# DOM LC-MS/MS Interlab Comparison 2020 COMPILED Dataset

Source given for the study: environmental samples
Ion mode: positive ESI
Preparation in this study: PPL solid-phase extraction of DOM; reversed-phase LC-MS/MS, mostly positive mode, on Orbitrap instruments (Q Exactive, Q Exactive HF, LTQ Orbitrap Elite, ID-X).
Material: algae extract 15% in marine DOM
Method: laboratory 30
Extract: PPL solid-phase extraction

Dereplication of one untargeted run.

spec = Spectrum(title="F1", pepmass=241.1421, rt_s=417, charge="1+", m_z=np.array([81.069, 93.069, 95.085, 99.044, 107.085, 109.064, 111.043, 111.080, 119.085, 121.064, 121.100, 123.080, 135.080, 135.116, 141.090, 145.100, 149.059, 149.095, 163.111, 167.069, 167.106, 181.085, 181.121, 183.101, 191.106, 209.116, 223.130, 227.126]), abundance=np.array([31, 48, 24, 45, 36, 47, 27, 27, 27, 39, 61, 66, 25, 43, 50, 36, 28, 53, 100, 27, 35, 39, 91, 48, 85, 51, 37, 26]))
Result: Ion formula C13H21O4+; adduct and structure open. Confidence 0.99.
Peak assignments: 81.069 = C6H9+ (C7H12O4 lost) | 93.069 = C7H9+ (C6H12O4 lost) | 95.085 = C7H11+ (C6H10O4 lost) | 99.044 = C5H7O2+ (C8H14O2 lost) | 107.085 = C8H11+ (C5H10O4 lost) | 109.064 = C7H9O+ (C6H12O3 lost) | 111.043 = C6H7O2+ (C7H14O2 lost) | 111.080 = C7H11O+ (C6H10O3 lost) | 119.085 = C9H11+ (C4H10O4 lost) | 121.064 = C8H9O+ (C5H12O3 lost) | 121.100 = C9H13+ (C4H8O4 lost) | 123.080 = C8H11O+ (C5H10O3 lost) | 135.080 = C9H11O+ (C4H10O3 lost) | 135.116 = C10H15+ (C3H6O4 lost) | 141.090 = C8H13O2+ (C5H8O2 lost) | 145.100 = C11H13+ (C2H8O4 lost) | 149.095 = C10H13O+ (C3H8O3 lost) | 163.111 = C11H15O+ (C2H6O3 lost) | 167.069 = C9H11O3+ (C4H10O lost) | 167.106 = C10H15O2+ (C3H6O2 lost) | 181.085 = C10H13O3+ (C3H8O lost) | 181.121 = C11H17O2+ (C2H4O2 lost) | 183.101 = C10H15O3+ (C3H6O lost) | 191.106 = C12H15O2+ (CH6O2 lost) | 209.116 = C12H17O3+ (CH4O lost) | 227.126 = C12H19O4+ (CH2 lost)

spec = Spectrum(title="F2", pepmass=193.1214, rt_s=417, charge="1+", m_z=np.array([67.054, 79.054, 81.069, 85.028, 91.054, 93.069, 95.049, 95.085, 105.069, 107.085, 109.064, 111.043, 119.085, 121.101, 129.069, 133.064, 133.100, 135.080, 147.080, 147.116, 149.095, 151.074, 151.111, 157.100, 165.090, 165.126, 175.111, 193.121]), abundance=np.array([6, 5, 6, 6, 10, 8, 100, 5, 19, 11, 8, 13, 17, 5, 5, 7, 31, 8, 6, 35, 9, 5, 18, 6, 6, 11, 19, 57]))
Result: Ion formula C12H17O2+; adduct and structure open. Confidence 1.00.
Peak assignments: 67.054 = C5H7+ (C7H10O2 lost) | 79.054 = C6H7+ (C6H10O2 lost) | 81.069 = C6H9+ (C6H8O2 lost) | 85.028 = C4H5O2+ (C8H12 lost) | 91.054 = C7H7+ (C5H10O2 lost) | 93.069 = C7H9+ (C5H8O2 lost) | 95.049 = C6H7O+ (C6H10O lost) | 95.085 = C7H11+ (C5H6O2 lost) | 105.069 = C8H9+ (C4H8O2 lost) | 107.085 = C8H11+ (C4H6O2 lost) | 109.064 = C7H9O+ (C5H8O lost) | 111.043 = C6H7O2+ (C6H10 lost) | 119.085 = C9H11+ (C3H6O2 lost) | 121.101 = C9H13+ (C3H4O2 lost) | 129.069 = C10H9+ (C2H8O2 lost) | 133.064 = C9H9O+ (C3H8O lost) | 133.100 = C10H13+ (C2H4O2 lost) | 135.080 = C9H11O+ (C3H6O lost) | 147.080 = C10H11O+ (C2H6O lost) | 147.116 = C11H15+ (CH2O2 lost) | 149.095 = C10H13O+ (C2H4O lost) | 151.074 = C9H11O2+ (C3H6 lost) | 151.111 = C10H15O+ (C2H2O lost) | 157.100 = C12H13+ (2 H2O lost) | 165.090 = C10H13O2+ (C2H4 lost) | 165.126 = C11H17O+ (CO lost) | 175.111 = C12H15O+ (H2O lost) | 193.121 = C12H17O2+ precursor

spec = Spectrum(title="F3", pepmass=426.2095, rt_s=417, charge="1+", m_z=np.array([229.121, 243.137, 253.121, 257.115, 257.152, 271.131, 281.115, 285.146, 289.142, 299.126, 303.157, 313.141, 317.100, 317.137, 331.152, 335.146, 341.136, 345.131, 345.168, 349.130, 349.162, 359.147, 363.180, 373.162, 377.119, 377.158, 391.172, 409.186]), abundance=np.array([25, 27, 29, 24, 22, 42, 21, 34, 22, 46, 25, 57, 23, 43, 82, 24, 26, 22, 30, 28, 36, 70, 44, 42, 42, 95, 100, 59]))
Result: Likely formula C21H28O8 ([M+NH4]+, ion C21H32NO8+). Confidence 0.96.
Peak assignments: 229.121 = C15H17O2+ (C6H15NO6 lost) | 243.137 = C16H19O2+ (C5H13NO6 lost) | 257.152 = C17H21O2+ (C4H11NO6 lost) | 281.115 = C18H17O3+ (C3H15NO5 lost) | 285.146 = C18H21O3+ (C3H11NO5 lost) | 289.142 = C17H21O4+ (C4H11NO4 lost) | 299.126 = C18H19O4+ (C3H13NO4 lost) | 303.157 = C18H23O4+ (C3H9NO4 lost) | 313.141 = C19H21O4+ (C2H11NO4 lost) | 317.137 = C18H21O5+ (C3H11NO3 lost) | 331.152 = C19H23O5+ (C2H9NO3 lost) | 335.146 = C18H23O6+ (C3H9NO2 lost) | 341.136 = C20H21O5+ (CH11NO3 lost) | 345.131 = C19H21O6+ (C2H11NO2 lost) | 345.168 = C20H25O5+ (CH7NO3 lost) | 349.162 = C19H25O6+ (C2H7NO2 lost) | 359.147 = C20H23O6+ (CH9NO2 lost) | 373.162 = C21H25O6+ (2 H2O + NH3 lost) | 377.158 = C20H25O7+ (CH7NO lost) | 391.172 = C21H27O7+ (H2O + NH3 lost)

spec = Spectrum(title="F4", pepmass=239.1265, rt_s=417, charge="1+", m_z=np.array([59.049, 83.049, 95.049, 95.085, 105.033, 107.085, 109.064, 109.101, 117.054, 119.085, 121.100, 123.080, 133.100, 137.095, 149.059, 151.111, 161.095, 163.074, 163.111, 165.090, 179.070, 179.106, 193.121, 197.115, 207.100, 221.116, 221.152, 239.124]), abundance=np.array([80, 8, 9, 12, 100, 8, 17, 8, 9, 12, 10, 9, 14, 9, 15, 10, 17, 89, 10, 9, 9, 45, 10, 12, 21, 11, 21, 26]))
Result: Ion formula C13H19O4+; adduct and structure open. Class: Benzene and substituted derivatives. Confidence 0.93.
Peak assignments: 59.049 = C3H7O+ (C10H12O3 lost) | 83.049 = C5H7O+ (C8H12O3 lost) | 95.049 = C6H7O+ (C7H12O3 lost) | 95.085 = C7H11+ (C6H8O4 lost) | 105.033 = C7H5O+ (C6H14O3 lost) | 107.085 = C8H11+ (C5H8O4 lost) | 109.064 = C7H9O+ (C6H10O3 lost) | 109.101 = C8H13+ (C5H6O4 lost) | 117.054 = C5H9O3+ (C8H10O lost) | 119.085 = C9H11+ (C4H8O4 lost) | 121.100 = C9H13+ (C4H6O4 lost) | 123.080 = C8H11O+ (C5H8O3 lost) | 133.100 = C10H13+ (C3H6O4 lost) | 137.095 = C9H13O+ (C4H6O3 lost) | 149.059 = C9H9O2+ (C4H10O2 lost) | 151.111 = C10H15O+ (C3H4O3 lost) | 161.095 = C11H13O+ (C2H6O3 lost) | 163.074 = C10H11O2+ (C3H8O2 lost) | 163.111 = C11H15O+ (C2H4O3 lost) | 165.090 = C10H13O2+ (C3H6O2 lost) | 179.106 = C11H15O2+ (C2H4O2 lost) | 193.121 = C12H17O2+ (CH2O2 lost) | 197.115 = C11H17O3+ (C2H2O lost) | 207.100 = C12H15O3+ (CH4O lost) | 221.116 = C13H17O3+ (H2O lost) | 239.124 = C13H19O4+ precursor

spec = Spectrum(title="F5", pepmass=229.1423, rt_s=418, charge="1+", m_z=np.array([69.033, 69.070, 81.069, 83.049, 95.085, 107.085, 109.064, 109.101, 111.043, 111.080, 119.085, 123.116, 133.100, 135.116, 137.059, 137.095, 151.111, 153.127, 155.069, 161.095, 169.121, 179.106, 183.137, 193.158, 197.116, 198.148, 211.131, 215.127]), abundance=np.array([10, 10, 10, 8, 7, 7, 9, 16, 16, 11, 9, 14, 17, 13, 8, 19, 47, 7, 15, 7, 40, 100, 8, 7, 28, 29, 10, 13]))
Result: Ion formula C12H21O4+; adduct and structure open. Confidence 1.00.
Peak assignments: 69.033 = C4H5O+ (C8H16O3 lost) | 69.070 = C5H9+ (C7H12O4 lost) | 81.069 = C6H9+ (C6H12O4 lost) | 83.049 = C5H7O+ (C7H14O3 lost) | 95.085 = C7H11+ (C5H10O4 lost) | 107.085 = C8H11+ (C4H10O4 lost) | 109.064 = C7H9O+ (C5H12O3 lost) | 109.101 = C8H13+ (C4H8O4 lost) | 111.043 = C6H7O2+ (C6H14O2 lost) | 111.080 = C7H11O+ (C5H10O3 lost) | 119.085 = C9H11+ (C3H10O4 lost) | 123.116 = C9H15+ (C3H6O4 lost) | 133.100 = C10H13+ (C2H8O4 lost) | 135.116 = C10H15+ (C2H6O4 lost) | 137.095 = C9H13O+ (C3H8O3 lost) | 151.111 = C10H15O+ (C2H6O3 lost) | 153.127 = C10H17O+ (C2H4O3 lost) | 155.069 = C8H11O3+ (C4H10O lost) | 161.095 = C11H13O+ (CH8O3 lost) | 169.121 = C10H17O2+ (C2H4O2 lost) | 179.106 = C11H15O2+ (CH6O2 lost) | 183.137 = C11H19O2+ (CH2O2 lost) | 197.116 = C11H17O3+ (CH4O lost) | 211.131 = C12H19O3+ (H2O lost) | 215.127 = C11H19O4+ (CH2 lost)

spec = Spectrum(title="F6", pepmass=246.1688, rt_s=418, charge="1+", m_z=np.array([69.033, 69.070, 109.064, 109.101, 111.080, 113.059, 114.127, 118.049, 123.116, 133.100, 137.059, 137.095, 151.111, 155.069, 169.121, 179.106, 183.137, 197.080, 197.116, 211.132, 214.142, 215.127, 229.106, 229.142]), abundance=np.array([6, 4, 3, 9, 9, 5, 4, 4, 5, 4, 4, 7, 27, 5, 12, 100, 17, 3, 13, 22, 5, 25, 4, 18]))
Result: Ion formula C12H24NO4+; adduct and structure open. Confidence 1.00.
Peak assignments: 69.033 = C4H5O+ (C8H19NO3 lost) | 69.070 = C5H9+ (C7H15NO4 lost) | 109.101 = C8H13+ (C4H11NO4 lost) | 111.080 = C7H11O+ (C5H13NO3 lost) | 113.059 = C6H9O2+ (C6H15NO2 lost) | 123.116 = C9H15+ (C3H9NO4 lost) | 133.100 = C10H13+ (C2H11NO4 lost) | 137.095 = C9H13O+ (C3H11NO3 lost) | 151.111 = C10H15O+ (C2H9NO3 lost) | 169.121 = C10H17O2+ (C2H7NO2 lost) | 179.106 = C11H15O2+ (CH9NO2 lost) | 183.137 = C11H19O2+ (CH5NO2 lost) | 197.116 = C11H17O3+ (CH7NO lost) | 211.132 = C12H19O3+ (H2O + NH3 lost) | 214.142 = C11H20NO3+ (CH4O lost) | 215.127 = C11H19O4+ (CH5N lost) | 229.142 = C12H21O4+ (NH3 lost)

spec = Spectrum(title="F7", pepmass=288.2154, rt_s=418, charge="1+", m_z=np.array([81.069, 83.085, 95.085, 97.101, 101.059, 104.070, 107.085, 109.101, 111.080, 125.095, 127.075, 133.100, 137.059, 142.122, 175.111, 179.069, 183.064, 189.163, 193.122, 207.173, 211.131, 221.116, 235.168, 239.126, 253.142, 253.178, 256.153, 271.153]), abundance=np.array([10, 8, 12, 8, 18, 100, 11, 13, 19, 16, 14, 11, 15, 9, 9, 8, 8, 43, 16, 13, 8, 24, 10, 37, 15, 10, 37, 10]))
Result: Ion formula C15H30NO4+; adduct and structure open. Confidence 1.00.
Peak assignments: 81.069 = C6H9+ | 83.085 = C6H11+ | 95.085 = C7H11+ (C8H19NO4 lost) | 97.101 = C7H13+ (C8H17NO4 lost) | 101.059 = C5H9O2+ (C10H21NO2 lost) | 107.085 = C8H11+ (C7H19NO4 lost) | 109.101 = C8H13+ (C7H17NO4 lost) | 111.080 = C7H11O+ (C8H19NO3 lost) | 125.095 = C8H13O+ (C7H17NO3 lost) | 127.075 = C7H11O2+ (C8H19NO2 lost) | 133.100 = C10H13+ (C5H17NO4 lost) | 137.059 = C8H9O2+ (C7H21NO2 lost) | 175.111 = C12H15O+ (C3H15NO3 lost) | 189.163 = C14H21+ (CH9NO4 lost) | 193.122 = C12H17O2+ (C3H13NO2 lost) | 207.173 = C14H23O+ (CH7NO3 lost) | 211.131 = C12H19O3+ (C3H11NO lost) | 235.168 = C15H23O2+ (2 H2O + NH3 lost) | 253.178 = C15H25O3+ (H2O + NH3 lost)

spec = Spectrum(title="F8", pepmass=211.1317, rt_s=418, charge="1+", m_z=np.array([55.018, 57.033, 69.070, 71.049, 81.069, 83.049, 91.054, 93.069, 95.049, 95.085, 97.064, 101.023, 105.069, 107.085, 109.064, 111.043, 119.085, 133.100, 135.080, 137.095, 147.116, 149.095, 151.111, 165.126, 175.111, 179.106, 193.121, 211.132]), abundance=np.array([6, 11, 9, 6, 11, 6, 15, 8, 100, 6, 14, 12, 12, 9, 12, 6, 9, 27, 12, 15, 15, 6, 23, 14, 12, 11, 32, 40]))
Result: Ion formula C12H19O3+; adduct and structure open. Confidence 1.00.
Peak assignments: 55.018 = C3H3O+ (C9H16O2 lost) | 57.033 = C3H5O+ (C9H14O2 lost) | 69.070 = C5H9+ (C7H10O3 lost) | 71.049 = C4H7O+ (C8H12O2 lost) | 81.069 = C6H9+ (C6H10O3 lost) | 83.049 = C5H7O+ (C7H12O2 lost) | 91.054 = C7H7+ (C5H12O3 lost) | 93.069 = C7H9+ (C5H10O3 lost) | 95.049 = C6H7O+ (C6H12O2 lost) | 95.085 = C7H11+ (C5H8O3 lost) | 97.064 = C6H9O+ (C6H10O2 lost) | 101.023 = C4H5O3+ (C8H14 lost) | 105.069 = C8H9+ (C4H10O3 lost) | 107.085 = C8H11+ (C4H8O3 lost) | 109.064 = C7H9O+ (C5H10O2 lost) | 111.043 = C6H7O2+ (C6H12O lost) | 119.085 = C9H11+ (C3H8O3 lost) | 133.100 = C10H13+ (C2H6O3 lost) | 135.080 = C9H11O+ (C3H8O2 lost) | 137.095 = C9H13O+ (C3H6O2 lost) | 147.116 = C11H15+ (CH2O2 + H2O lost) | 149.095 = C10H13O+ (C2H6O2 lost) | 151.111 = C10H15O+ (C2H4O2 lost) | 165.126 = C11H17O+ (CH2O2 lost) | 175.111 = C12H15O+ (2 H2O lost) | 179.106 = C11H15O2+ (CH4O lost) | 193.121 = C12H17O2+ (H2O lost) | 211.132 = C12H19O3+ precursor

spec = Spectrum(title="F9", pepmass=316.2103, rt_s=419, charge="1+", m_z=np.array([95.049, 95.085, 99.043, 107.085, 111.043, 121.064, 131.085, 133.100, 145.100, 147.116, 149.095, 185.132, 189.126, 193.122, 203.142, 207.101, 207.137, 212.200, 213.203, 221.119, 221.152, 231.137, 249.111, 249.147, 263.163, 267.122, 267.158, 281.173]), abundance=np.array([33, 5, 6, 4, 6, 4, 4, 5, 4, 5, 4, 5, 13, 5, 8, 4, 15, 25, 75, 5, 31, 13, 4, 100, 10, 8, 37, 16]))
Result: Ion formula C16H30NO5+; adduct and structure open. Confidence 1.00.
Peak assignments: 95.049 = C6H7O+ | 95.085 = C7H11+ | 99.043 = C5H7O2+ | 107.085 = C8H11+ | 111.043 = C6H7O2+ | 133.100 = C10H13+ (C6H17NO5 lost) | 145.100 = C11H13+ (C5H17NO5 lost) | 147.116 = C11H15+ (C5H15NO5 lost) | 149.095 = C10H13O+ (C6H17NO4 lost) | 185.132 = C14H17+ (C2H13NO5 lost) | 189.126 = C13H17O+ (C3H13NO4 lost) | 203.142 = C14H19O+ (C2H11NO4 lost) | 207.137 = C13H19O2+ (C3H11NO3 lost) | 212.200 = C13H26NO+ (C3H4O4 lost) | 221.152 = C14H21O2+ (C2H9NO3 lost) | 231.137 = C15H19O2+ (CH11NO3 lost) | 249.147 = C15H21O3+ (CH9NO2 lost) | 263.163 = C16H23O3+ (2 H2O + NH3 lost) | 267.158 = C15H23O4+ (CH7NO lost) | 281.173 = C16H25O4+ (H2O + NH3 lost)

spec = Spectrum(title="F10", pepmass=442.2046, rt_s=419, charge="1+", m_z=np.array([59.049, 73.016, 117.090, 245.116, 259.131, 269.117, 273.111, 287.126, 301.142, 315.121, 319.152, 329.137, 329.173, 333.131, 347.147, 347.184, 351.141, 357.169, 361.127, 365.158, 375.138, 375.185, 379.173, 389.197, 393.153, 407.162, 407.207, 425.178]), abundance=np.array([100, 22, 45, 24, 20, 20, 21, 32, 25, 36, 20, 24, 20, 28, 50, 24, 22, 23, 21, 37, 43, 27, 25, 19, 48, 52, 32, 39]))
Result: Ion formula C21H32NO9+; adduct and structure open. Confidence 1.00.
Peak assignments: 59.049 = C3H7O+ | 117.090 = C6H13O2+ | 245.116 = C15H17O3+ (C6H15NO6 lost) | 259.131 = C16H19O3+ (C5H13NO6 lost) | 301.142 = C18H21O4+ (C3H11NO5 lost) | 315.121 = C18H19O5+ (C3H13NO4 lost) | 319.152 = C18H23O5+ (C3H9NO4 lost) | 329.137 = C19H21O5+ (C2H11NO4 lost) | 329.173 = C20H25O4+ (CH7NO5 lost) | 333.131 = C18H21O6+ (C3H11NO3 lost) | 347.147 = C19H23O6+ (C2H9NO3 lost) | 347.184 = C20H27O5+ (CH5NO4 lost) | 351.141 = C18H23O7+ (C3H9NO2 lost) | 361.127 = C19H21O7+ (C2H11NO2 lost) | 365.158 = C19H25O7+ (C2H7NO2 lost) | 379.173 = C20H27O7+ (CH5NO2 lost) | 393.153 = C20H25O8+ (CH7NO lost) | 425.178 = C21H29O9+ (NH3 lost)

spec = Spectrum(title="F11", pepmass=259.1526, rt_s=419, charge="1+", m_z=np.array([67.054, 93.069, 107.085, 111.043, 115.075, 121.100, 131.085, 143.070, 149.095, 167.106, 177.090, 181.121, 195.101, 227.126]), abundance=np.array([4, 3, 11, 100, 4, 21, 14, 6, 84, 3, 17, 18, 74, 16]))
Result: Likely formula C13H22O5 ([M+H]+, ion C13H23O5+). Class: Fatty Acyls. Confidence 1.00.
Candidates for C13H22O5 [M+H]+, with the chance of each: dimethyl 6-oxoundecanedioate, COC(=O)CCCCC(=O)CCCCC(=O)OC: 0.13 | not listed: 0.87
Peak assignments: 107.085 = C8H11+ (C5H12O5 lost) | 111.043 = C6H7O2+ (C7H16O3 lost) | 115.075 = C6H11O2+ (C7H12O3 lost) | 121.100 = C9H13+ (C4H10O5 lost) | 131.085 = C10H11+ (C3H12O5 lost) | 143.070 = C7H11O3+ (C6H12O2 lost) | 149.095 = C10H13O+ (C3H10O4 lost) | 177.090 = C11H13O2+ (C2H10O3 lost) | 181.121 = C11H17O2+ (C2H6O3 lost) | 195.101 = C11H15O3+ (C2H8O2 lost) | 227.126 = C12H19O4+ (CH4O lost)

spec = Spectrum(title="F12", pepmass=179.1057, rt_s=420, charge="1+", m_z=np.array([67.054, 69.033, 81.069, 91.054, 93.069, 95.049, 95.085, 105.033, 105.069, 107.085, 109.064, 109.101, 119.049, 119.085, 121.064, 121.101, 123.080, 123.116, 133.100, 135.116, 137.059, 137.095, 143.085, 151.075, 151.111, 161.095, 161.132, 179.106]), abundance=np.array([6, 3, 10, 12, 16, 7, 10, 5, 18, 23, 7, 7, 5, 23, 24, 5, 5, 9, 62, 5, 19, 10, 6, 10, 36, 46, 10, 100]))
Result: Ion formula C11H15O2+; adduct and structure open. Confidence 1.00.
Peak assignments: 67.054 = C5H7+ (C6H8O2 lost) | 69.033 = C4H5O+ (C7H10O lost) | 81.069 = C6H9+ (C5H6O2 lost) | 91.054 = C7H7+ (C4H8O2 lost) | 93.069 = C7H9+ (C4H6O2 lost) | 95.049 = C6H7O+ (C5H8O lost) | 95.085 = C7H11+ (C4H4O2 lost) | 105.033 = C7H5O+ (C4H10O lost) | 105.069 = C8H9+ (C3H6O2 lost) | 107.085 = C8H11+ (C3H4O2 lost) | 109.064 = C7H9O+ (C4H6O lost) | 109.101 = C8H13+ (C3H2O2 lost) | 119.049 = C8H7O+ (C3H8O lost) | 119.085 = C9H11+ (C2H4O2 lost) | 121.064 = C8H9O+ (C3H6O lost) | 121.101 = C9H13+ (C2H2O2 lost) | 123.080 = C8H11O+ (C3H4O lost) | 123.116 = C9H15+ (C2O2 lost) | 133.100 = C10H13+ (CH2O2 lost) | 135.116 = C10H15+ (CO2 lost) | 137.059 = C8H9O2+ (C3H6 lost) | 137.095 = C9H13O+ (C2H2O lost) | 143.085 = C11H11+ (2 H2O lost) | 151.075 = C9H11O2+ (C2H4 lost) | 151.111 = C10H15O+ (CO lost) | 161.095 = C11H13O+ (H2O lost) | 179.106 = C11H15O2+ precursor

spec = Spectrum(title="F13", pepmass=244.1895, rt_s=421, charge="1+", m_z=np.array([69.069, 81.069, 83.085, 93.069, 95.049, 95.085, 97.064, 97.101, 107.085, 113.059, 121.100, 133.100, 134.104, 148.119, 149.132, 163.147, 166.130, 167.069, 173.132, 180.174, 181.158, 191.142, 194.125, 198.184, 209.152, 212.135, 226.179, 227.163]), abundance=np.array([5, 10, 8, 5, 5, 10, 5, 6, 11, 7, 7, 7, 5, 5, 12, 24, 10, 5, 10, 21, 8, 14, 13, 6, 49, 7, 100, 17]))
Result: Ion formula C13H26NO3+; adduct and structure open. Confidence 0.99.
Peak assignments: 69.069 = C5H9+ (C8H17NO3 lost) | 81.069 = C6H9+ (C7H17NO3 lost) | 83.085 = C6H11+ (C7H15NO3 lost) | 93.069 = C7H9+ (C6H17NO3 lost) | 95.049 = C6H7O+ (C7H19NO2 lost) | 95.085 = C7H11+ (C6H15NO3 lost) | 97.064 = C6H9O+ (C7H17NO2 lost) | 97.101 = C7H13+ (C6H13NO3 lost) | 107.085 = C8H11+ (C5H15NO3 lost) | 113.059 = C6H9O2+ (C7H17NO lost) | 121.100 = C9H13+ (C4H13NO3 lost) | 133.100 = C10H13+ (C3H13NO3 lost) | 149.132 = C11H17+ (C2H9NO3 lost) | 163.147 = C12H19+ (CH7NO3 lost) | 173.132 = C13H17+ (H9NO3 lost) | 180.174 = C12H22N+ (CH2O2 + H2O lost) | 181.158 = C12H21O+ (CH5NO2 lost) | 191.142 = C13H19O+ (2 H2O + NH3 lost) | 198.184 = C12H24NO+ (CH2O2 lost) | 209.152 = C13H21O2+ (H2O + NH3 lost) | 226.179 = C13H24NO2+ (H2O lost) | 227.163 = C13H23O3+ (NH3 lost)

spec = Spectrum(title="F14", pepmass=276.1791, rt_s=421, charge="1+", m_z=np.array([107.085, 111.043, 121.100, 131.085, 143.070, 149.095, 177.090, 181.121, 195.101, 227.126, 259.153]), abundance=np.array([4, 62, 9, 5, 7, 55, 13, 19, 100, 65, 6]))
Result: Ion formula C13H26NO5+; adduct and structure open. Class: Fatty Acyls. Confidence 1.00.
Peak assignments: 107.085 = C8H11+ (C5H15NO5 lost) | 111.043 = C6H7O2+ (C7H19NO3 lost) | 121.100 = C9H13+ (C4H13NO5 lost) | 131.085 = C10H11+ (C3H15NO5 lost) | 143.070 = C7H11O3+ (C6H15NO2 lost) | 149.095 = C10H13O+ (C3H13NO4 lost) | 177.090 = C11H13O2+ (C2H13NO3 lost) | 181.121 = C11H17O2+ (C2H9NO3 lost) | 195.101 = C11H15O3+ (C2H11NO2 lost) | 227.126 = C12H19O4+ (CH7NO lost) | 259.153 = C13H23O5+ (NH3 lost)

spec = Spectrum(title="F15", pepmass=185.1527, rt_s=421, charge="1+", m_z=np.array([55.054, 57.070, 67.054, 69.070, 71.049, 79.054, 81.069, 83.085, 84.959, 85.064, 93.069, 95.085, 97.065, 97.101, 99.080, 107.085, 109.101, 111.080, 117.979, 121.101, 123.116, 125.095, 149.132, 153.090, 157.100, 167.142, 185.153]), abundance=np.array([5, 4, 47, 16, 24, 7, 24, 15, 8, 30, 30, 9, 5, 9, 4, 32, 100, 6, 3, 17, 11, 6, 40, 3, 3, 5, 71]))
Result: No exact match. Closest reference: 3-hydroxy-4-decenoic acid, CCCCCC=CC(O)CC(=O)O ([M+H-H2O]+ 169.1223), shifted by +16.0313 (+CH4). 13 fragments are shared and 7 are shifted. Ion formula C11H21O2+. Treat the relationship as a lead only.
Peak assignments: 55.054 = C4H7+ (C7H14O2 lost) | 57.070 = C4H9+ (C7H12O2 lost) | 67.054 = C5H7+ (C6H14O2 lost) | 69.070 = C5H9+ (C6H12O2 lost) | 71.049 = C4H7O+ (C7H14O lost) | 79.054 = C6H7+ (C5H14O2 lost) | 81.069 = C6H9+ (C5H12O2 lost) | 83.085 = C6H11+ (C5H10O2 lost) | 85.064 = C5H9O+ (C6H12O lost) | 93.069 = C7H9+ (C4H12O2 lost) | 95.085 = C7H11+ (C4H10O2 lost) | 97.065 = C6H9O+ (C5H12O lost) | 97.101 = C7H13+ (C4H8O2 lost) | 99.080 = C6H11O+ (C5H10O lost) | 107.085 = C8H11+ (C3H10O2 lost) | 109.101 = C8H13+ (C3H8O2 lost) | 111.080 = C7H11O+ (C4H10O lost) | 121.101 = C9H13+ (C2H8O2 lost) | 123.116 = C9H15+ (C2H6O2 lost) | 125.095 = C8H13O+ (C3H8O lost) | 149.132 = C11H17+ (2 H2O lost) | 167.142 = C11H19O+ (H2O lost) | 185.153 = C11H21O2+ precursor

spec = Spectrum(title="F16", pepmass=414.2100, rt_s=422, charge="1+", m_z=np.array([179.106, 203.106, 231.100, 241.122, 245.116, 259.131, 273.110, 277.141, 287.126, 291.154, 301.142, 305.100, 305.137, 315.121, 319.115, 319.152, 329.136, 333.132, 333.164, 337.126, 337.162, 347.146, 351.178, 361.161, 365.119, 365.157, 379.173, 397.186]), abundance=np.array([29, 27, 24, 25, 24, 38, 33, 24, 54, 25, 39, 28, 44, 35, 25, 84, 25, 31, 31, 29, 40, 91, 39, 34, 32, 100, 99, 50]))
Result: Likely formula C20H28O8 ([M+NH4]+, ion C20H32NO8+). Confidence 0.96.
Peak assignments: 179.106 = C11H15O2+ | 203.106 = C13H15O2+ | 277.141 = C16H21O4+ (C4H11NO4 lost) | 287.126 = C17H19O4+ (C3H13NO4 lost) | 301.142 = C18H21O4+ (C2H11NO4 lost) | 305.137 = C17H21O5+ (C3H11NO3 lost) | 315.121 = C18H19O5+ (C2H13NO3 lost) | 319.152 = C18H23O5+ (C2H9NO3 lost) | 329.136 = C19H21O5+ (CH11NO3 lost) | 333.132 = C18H21O6+ (C2H11NO2 lost) | 337.126 = C17H21O7+ (C3H11NO lost) | 337.162 = C18H25O6+ (C2H7NO2 lost) | 347.146 = C19H23O6+ (CH9NO2 lost) | 351.178 = C19H27O6+ (CH5NO2 lost) | 365.157 = C19H25O7+ (CH7NO lost) | 379.173 = C20H27O7+ (H2O + NH3 lost)

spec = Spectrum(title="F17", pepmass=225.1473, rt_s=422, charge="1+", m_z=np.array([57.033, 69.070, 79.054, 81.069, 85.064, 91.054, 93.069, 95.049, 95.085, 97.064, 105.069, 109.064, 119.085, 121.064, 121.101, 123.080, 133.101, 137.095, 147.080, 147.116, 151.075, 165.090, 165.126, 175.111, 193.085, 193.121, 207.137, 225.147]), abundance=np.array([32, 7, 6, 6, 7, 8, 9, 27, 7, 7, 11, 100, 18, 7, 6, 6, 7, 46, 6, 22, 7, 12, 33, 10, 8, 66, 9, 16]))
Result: Ion formula C13H21O3+; adduct and structure open. Confidence 1.00.
Peak assignments: 57.033 = C3H5O+ (C10H16O2 lost) | 69.070 = C5H9+ (C8H12O3 lost) | 79.054 = C6H7+ (C7H14O3 lost) | 81.069 = C6H9+ (C7H12O3 lost) | 85.064 = C5H9O+ (C8H12O2 lost) | 91.054 = C7H7+ (C6H14O3 lost) | 93.069 = C7H9+ (C6H12O3 lost) | 95.049 = C6H7O+ (C7H14O2 lost) | 95.085 = C7H11+ (C6H10O3 lost) | 97.064 = C6H9O+ (C7H12O2 lost) | 105.069 = C8H9+ (C5H12O3 lost) | 109.064 = C7H9O+ (C6H12O2 lost) | 119.085 = C9H11+ (C4H10O3 lost) | 121.064 = C8H9O+ (C5H12O2 lost) | 121.101 = C9H13+ (C4H8O3 lost) | 123.080 = C8H11O+ (C5H10O2 lost) | 133.101 = C10H13+ (C3H8O3 lost) | 137.095 = C9H13O+ (C4H8O2 lost) | 147.080 = C10H11O+ (C3H10O2 lost) | 147.116 = C11H15+ (C2H6O3 lost) | 151.075 = C9H11O2+ (C4H10O lost) | 165.090 = C10H13O2+ (C3H8O lost) | 165.126 = C11H17O+ (C2H4O2 lost) | 175.111 = C12H15O+ (CH6O2 lost) | 193.121 = C12H17O2+ (CH4O lost) | 207.137 = C13H19O2+ (H2O lost) | 225.147 = C13H21O3+ precursor

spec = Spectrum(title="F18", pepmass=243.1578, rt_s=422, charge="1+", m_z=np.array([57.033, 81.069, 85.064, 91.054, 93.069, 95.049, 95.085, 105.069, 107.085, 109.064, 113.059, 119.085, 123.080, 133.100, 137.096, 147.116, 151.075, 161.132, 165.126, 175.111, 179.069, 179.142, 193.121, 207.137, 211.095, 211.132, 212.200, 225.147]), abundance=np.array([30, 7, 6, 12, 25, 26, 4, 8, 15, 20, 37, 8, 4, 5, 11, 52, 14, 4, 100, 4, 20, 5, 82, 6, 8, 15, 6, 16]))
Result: Likely formula C13H22O4 ([M+H]+, ion C13H23O4+). Confidence 0.96.
Peak assignments: 57.033 = C3H5O+ (C10H18O3 lost) | 81.069 = C6H9+ (C7H14O4 lost) | 85.064 = C5H9O+ (C8H14O3 lost) | 91.054 = C7H7+ (C6H16O4 lost) | 93.069 = C7H9+ (C6H14O4 lost) | 95.049 = C6H7O+ (C7H16O3 lost) | 95.085 = C7H11+ (C6H12O4 lost) | 105.069 = C8H9+ (C5H14O4 lost) | 107.085 = C8H11+ (C5H12O4 lost) | 109.064 = C7H9O+ (C6H14O3 lost) | 113.059 = C6H9O2+ (C7H14O2 lost) | 119.085 = C9H11+ (C4H12O4 lost) | 123.080 = C8H11O+ (C5H12O3 lost) | 133.100 = C10H13+ (C3H10O4 lost) | 137.096 = C9H13O+ (C4H10O3 lost) | 147.116 = C11H15+ (C2H8O4 lost) | 165.126 = C11H17O+ (C2H6O3 lost) | 179.142 = C12H19O+ (CH2O2 + H2O lost) | 193.121 = C12H17O2+ (CH6O2 lost) | 207.137 = C13H19O2+ (2 H2O lost) | 211.132 = C12H19O3+ (CH4O lost) | 225.147 = C13H21O3+ (H2O lost)

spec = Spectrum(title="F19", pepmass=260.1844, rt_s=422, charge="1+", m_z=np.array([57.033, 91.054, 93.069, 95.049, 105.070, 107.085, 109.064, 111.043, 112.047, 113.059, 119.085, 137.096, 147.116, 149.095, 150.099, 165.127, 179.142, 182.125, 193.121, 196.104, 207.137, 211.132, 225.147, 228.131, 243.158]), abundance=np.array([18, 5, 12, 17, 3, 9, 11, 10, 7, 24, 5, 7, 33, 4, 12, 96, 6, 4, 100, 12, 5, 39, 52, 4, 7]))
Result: Likely formula C13H22O4 ([M+NH4]+, ion C13H26NO4+). Confidence 0.99.
Peak assignments: 57.033 = C3H5O+ | 91.054 = C7H7+ (C6H19NO4 lost) | 93.069 = C7H9+ (C6H17NO4 lost) | 95.049 = C6H7O+ (C7H19NO3 lost) | 107.085 = C8H11+ (C5H15NO4 lost) | 109.064 = C7H9O+ (C6H17NO3 lost) | 111.043 = C6H7O2+ (C7H19NO2 lost) | 113.059 = C6H9O2+ (C7H17NO2 lost) | 119.085 = C9H11+ (C4H15NO4 lost) | 137.096 = C9H13O+ (C4H13NO3 lost) | 147.116 = C11H15+ (C2H11NO4 lost) | 149.095 = C10H13O+ (C3H13NO3 lost) | 165.127 = C11H17O+ (C2H9NO3 lost) | 179.142 = C12H19O+ (CH7NO3 lost) | 193.121 = C12H17O2+ (CH9NO2 lost) | 207.137 = C13H19O2+ (2 H2O + NH3 lost) | 211.132 = C12H19O3+ (CH7NO lost) | 225.147 = C13H21O3+ (H2O + NH3 lost) | 243.158 = C13H23O4+ (NH3 lost)

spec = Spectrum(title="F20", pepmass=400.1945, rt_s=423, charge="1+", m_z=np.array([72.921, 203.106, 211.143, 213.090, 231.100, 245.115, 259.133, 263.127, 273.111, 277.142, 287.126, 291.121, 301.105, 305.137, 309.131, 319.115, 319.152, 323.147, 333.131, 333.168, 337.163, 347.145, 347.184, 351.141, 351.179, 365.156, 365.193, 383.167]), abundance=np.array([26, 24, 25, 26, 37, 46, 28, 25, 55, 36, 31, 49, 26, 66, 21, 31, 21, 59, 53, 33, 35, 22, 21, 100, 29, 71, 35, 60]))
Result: Likely formula C19H26O8 ([M+NH4]+, ion C19H30NO8+). Confidence 0.97.
Peak assignments: 203.106 = C13H15O2+ (C6H15NO6 lost) | 213.090 = C14H13O2+ (C5H17NO6 lost) | 263.127 = C15H19O4+ (C4H11NO4 lost) | 273.111 = C16H17O4+ (C3H13NO4 lost) | 277.142 = C16H21O4+ (C3H9NO4 lost) | 287.126 = C17H19O4+ (C2H11NO4 lost) | 291.121 = C16H19O5+ (C3H11NO3 lost) | 301.105 = C17H17O5+ (C2H13NO3 lost) | 305.137 = C17H21O5+ (C2H9NO3 lost) | 309.131 = C16H21O6+ (C3H9NO2 lost) | 319.152 = C18H23O5+ (CH7NO3 lost) | 323.147 = C17H23O6+ (C2H7NO2 lost) | 333.131 = C18H21O6+ (CH9NO2 lost) | 337.163 = C18H25O6+ (CH5NO2 lost) | 351.141 = C18H23O7+ (CH7NO lost) | 383.167 = C19H27O8+ (NH3 lost)

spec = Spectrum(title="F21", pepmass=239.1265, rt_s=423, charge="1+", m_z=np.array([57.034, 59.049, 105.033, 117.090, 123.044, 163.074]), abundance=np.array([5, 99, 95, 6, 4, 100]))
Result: Likely formula C13H18O4 ([M+H]+, ion C13H19O4+). Confidence 0.97.
Candidates for C13H18O4 [M+H]+, with the chance of each: 2-[2-(2-methoxyethoxy)ethoxy]-1-phenylethanone, COCCOCCOCC(=O)c1ccccc1: 0.14 | 1-(2-hydroxypropoxy)propan-2-yl benzoate, CC(O)COCC(C)OC(=O)c1ccccc1: 0.09 | not listed: 0.77
Peak assignments: 57.034 = C3H5O+ (C10H14O3 lost) | 59.049 = C3H7O+ (C10H12O3 lost) | 105.033 = C7H5O+ (C6H14O3 lost) | 117.090 = C6H13O2+ (C7H6O2 lost) | 163.074 = C10H11O2+ (C3H8O2 lost)

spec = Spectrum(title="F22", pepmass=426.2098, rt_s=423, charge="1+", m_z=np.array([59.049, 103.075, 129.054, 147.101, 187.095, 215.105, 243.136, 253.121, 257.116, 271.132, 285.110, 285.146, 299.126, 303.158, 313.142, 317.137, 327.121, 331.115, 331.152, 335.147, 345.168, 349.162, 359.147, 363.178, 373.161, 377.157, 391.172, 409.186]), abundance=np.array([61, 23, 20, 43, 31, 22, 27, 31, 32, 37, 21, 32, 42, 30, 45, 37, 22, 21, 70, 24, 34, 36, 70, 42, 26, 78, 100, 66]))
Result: Likely formula C21H28O8 ([M+NH4]+, ion C21H32NO8+). Confidence 0.93.
Peak assignments: 59.049 = C3H7O+ | 103.075 = C5H11O2+ | 129.054 = C6H9O3+ | 147.101 = C7H15O3+ | 187.095 = C9H15O4+ | 215.105 = C14H15O2+ | 243.136 = C16H19O2+ (C5H13NO6 lost) | 285.146 = C18H21O3+ (C3H11NO5 lost) | 299.126 = C18H19O4+ (C3H13NO4 lost) | 303.158 = C18H23O4+ (C3H9NO4 lost) | 313.142 = C19H21O4+ (C2H11NO4 lost) | 317.137 = C18H21O5+ (C3H11NO3 lost) | 327.121 = C19H19O5+ (C2H13NO3 lost) | 331.152 = C19H23O5+ (C2H9NO3 lost) | 335.147 = C18H23O6+ (C3H9NO2 lost) | 345.168 = C20H25O5+ (CH7NO3 lost) | 349.162 = C19H25O6+ (C2H7NO2 lost) | 359.147 = C20H23O6+ (CH9NO2 lost) | 363.178 = C20H27O6+ (CH5NO2 lost) | 377.157 = C20H25O7+ (CH7NO lost) | 391.172 = C21H27O7+ (H2O + NH3 lost)
